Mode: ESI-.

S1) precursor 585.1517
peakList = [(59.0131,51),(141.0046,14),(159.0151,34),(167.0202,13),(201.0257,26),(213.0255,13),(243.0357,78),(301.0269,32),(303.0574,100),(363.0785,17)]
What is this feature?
Not annotated. Collision energy 27.5.

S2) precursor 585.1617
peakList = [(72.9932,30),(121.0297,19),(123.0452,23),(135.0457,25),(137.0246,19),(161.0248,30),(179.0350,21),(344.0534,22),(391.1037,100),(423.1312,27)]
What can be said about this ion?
C29H29O13-; most likely C29H30O13 as [M-H]-. No structure assigned. Estimated probability 0.99. Collision energy 27.5.
Peak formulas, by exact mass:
  m/z 72.9932 C2HO3-
  m/z 121.0297 C7H5O2-
  m/z 123.0452 C7H7O2-
  m/z 135.0457 C8H7O2-
  m/z 137.0246 C7H5O3-
  m/z 161.0248 C9H5O3-
  m/z 179.0350 C9H7O4-
  m/z 344.0534 C17H12O8-•
  m/z 391.1037 C19H19O9-
  m/z 423.1312 C20H23O10-

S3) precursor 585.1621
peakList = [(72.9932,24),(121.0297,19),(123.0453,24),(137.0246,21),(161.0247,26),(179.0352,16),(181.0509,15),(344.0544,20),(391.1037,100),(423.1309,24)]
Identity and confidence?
Ion formula C29H29O13-; adduct and structure open. Estimated probability 1.00. Collision energy 27.5.
Peak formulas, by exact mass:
  m/z 72.9932 C2HO3-
  m/z 121.0297 C7H5O2-
  m/z 123.0453 C7H7O2-
  m/z 137.0246 C7H5O3-
  m/z 161.0247 C9H5O3-
  m/z 179.0352 C9H7O4-
  m/z 181.0509 C9H9O4-
  m/z 344.0544 C17H12O8-•
  m/z 391.1037 C19H19O9-
  m/z 423.1309 C20H23O10-

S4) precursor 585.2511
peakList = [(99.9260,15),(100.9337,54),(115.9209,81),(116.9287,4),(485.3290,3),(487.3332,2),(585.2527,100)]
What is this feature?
No confident match or formula. Collision energy 27.5.

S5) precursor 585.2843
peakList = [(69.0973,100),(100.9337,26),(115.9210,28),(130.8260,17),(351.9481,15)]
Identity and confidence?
Unassigned. Collision energy 27.5.

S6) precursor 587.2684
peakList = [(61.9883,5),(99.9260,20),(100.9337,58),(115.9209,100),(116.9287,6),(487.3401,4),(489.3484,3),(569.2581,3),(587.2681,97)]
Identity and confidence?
Unknown. Collision energy 27.5.

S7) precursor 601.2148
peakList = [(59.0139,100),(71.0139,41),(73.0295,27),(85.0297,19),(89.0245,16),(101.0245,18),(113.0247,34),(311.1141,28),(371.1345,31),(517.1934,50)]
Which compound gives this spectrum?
C27H37O15-; most likely C27H38O15 as [M-H]-. No structure assigned. Estimated probability 0.99. Collision energy 27.5.
Peak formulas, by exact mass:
  m/z 59.0139 C2H3O2-
  m/z 71.0139 C3H3O2-
  m/z 73.0295 C3H5O2-
  m/z 85.0297 C4H5O2-
  m/z 89.0245 C3H5O3-
  m/z 101.0245 C4H5O3-
  m/z 113.0247 C5H5O3-
  m/z 311.1141 C15H19O7-
  m/z 371.1345 C17H23O9-
  m/z 517.1934 C23H33O13-

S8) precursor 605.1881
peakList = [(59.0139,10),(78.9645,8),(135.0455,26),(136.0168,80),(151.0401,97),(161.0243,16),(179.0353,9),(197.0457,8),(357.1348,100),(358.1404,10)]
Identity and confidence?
C29H33O14-; most likely C29H34O14 as [M-H]-. No structure assigned. Likely class: Lignan glycosides. Estimated probability 0.95. Collision energy 27.5.
Chance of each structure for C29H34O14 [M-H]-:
  COc1cc(C2OCC3C(c4ccc(OC5OC(COC(=O)CC(=O)O)C(O)C(O)C5O)c(OC)c4)OCC23)ccc1O (in silico): 0.22
  not listed: 0.78
Peak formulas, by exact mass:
  m/z 59.0139 C2H3O2-
  m/z 135.0455 C8H7O2-
  m/z 136.0168 C7H4O3-•
  m/z 151.0401 C8H7O3-
  m/z 161.0243 C9H5O3-
  m/z 179.0353 C9H7O4-
  m/z 197.0457 C9H9O5-
  m/z 357.1348 C20H21O6-

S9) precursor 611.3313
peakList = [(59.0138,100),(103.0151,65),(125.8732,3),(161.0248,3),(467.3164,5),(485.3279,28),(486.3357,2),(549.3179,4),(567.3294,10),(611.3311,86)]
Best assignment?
Unknown. Collision energy 27.5.

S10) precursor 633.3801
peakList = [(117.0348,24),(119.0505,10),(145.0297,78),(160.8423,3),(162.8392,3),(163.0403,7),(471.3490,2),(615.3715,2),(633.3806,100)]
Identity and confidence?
C39H53O7-; most likely C39H54O7 as [M-H]-. No structure assigned. Estimated probability 0.99. Collision energy 27.5.
Chance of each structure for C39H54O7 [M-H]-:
  3-O-trans-p-coumaroyltormentic acid, CC1CCC2(C(=O)O)CCC3(C)C(=CCC4C5(C)CC(O)C(OC(=O)C=Cc6ccc(O)cc6)C(C)(C)C5CCC43C)C2C1(C)O: 0.18
  3-O-Coumaroylarjunolic acid, CC1(C)CCC2(C(=O)O)CCC3(C)C(=CCC4C5(C)CC(O)C(OC(=O)C=Cc6ccc(O)cc6)C(C)(CO)C5CCC43C)C2C1: 0.04
  CC12C=C3CC(=O)C4C(C)(COC(=O)C=Cc5ccc(O)cc5)C(O)CCC4(C)C3CCC1C1(C)CCC(O)C(C)(CO)C1CC2: 0.03
  not listed: 0.75
Peak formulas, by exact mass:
  m/z 117.0348 C8H5O-
  m/z 119.0505 C8H7O-
  m/z 145.0297 C9H5O2-
  m/z 163.0403 C9H7O3-
  m/z 633.3806 precursor

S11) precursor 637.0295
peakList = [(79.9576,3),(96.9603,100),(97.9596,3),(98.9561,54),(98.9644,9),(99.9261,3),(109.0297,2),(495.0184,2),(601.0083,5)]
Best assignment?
Unassigned. Collision energy 27.5.

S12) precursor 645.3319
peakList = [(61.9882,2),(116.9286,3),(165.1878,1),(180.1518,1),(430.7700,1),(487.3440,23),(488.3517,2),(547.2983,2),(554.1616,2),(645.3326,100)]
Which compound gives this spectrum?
Unknown. Collision energy 27.5.
